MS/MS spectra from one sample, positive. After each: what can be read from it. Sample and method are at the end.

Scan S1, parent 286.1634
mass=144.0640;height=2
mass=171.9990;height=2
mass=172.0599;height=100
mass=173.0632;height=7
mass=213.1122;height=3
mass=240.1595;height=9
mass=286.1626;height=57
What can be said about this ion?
Likely formula C14H23NO5 ([M+H]+, ion C14H24NO5+). Likely class: Carboxylic acids and derivatives. Eluted at 2.4 min.
Peak formulas, by exact mass: 172.0599: C7H10NO4+ | 240.1595: C13H22NO3+ | 286.1626: C14H24NO5+ (precursor)

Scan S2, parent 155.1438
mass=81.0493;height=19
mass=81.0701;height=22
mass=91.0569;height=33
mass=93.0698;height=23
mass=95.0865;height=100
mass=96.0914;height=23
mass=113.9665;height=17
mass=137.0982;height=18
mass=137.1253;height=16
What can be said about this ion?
Likely formula C10H18O ([M+H]+, ion C10H19O+). Eluted at 5.0 min.
Peak formulas, by exact mass: 81.0701: C6H9+ | 93.0698: C7H9+ | 95.0865: C7H11+
Possible structures for C10H18O [M+H]+ (probability): Terpinen-4-ol, CC1=CCC(O)(C(C)C)CC1 15% | menthone, CC1CCC(C(C)C)C(=O)C1 6% | other 79%

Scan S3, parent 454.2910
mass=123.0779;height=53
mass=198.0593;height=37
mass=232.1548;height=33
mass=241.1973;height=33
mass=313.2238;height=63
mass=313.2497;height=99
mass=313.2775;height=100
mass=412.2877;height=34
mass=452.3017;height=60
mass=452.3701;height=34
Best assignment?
Fragments are those of a lysophosphatidylethanolamine. Mass fits LPE 16:0, C21H44NO7P, as [M+H]+. Eluted at 5.8 min.
Peak formulas, by exact mass: 232.1548: C11H22NO4+ | 241.1973: C18H25+

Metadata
Sample origin: Homo sapiens
Acquired on: maXis
Method: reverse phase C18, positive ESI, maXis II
Clinical group: deceased
Material: skin swab
Treatment: decomposition of donor body outdoors
Extract: 80% methanol
Data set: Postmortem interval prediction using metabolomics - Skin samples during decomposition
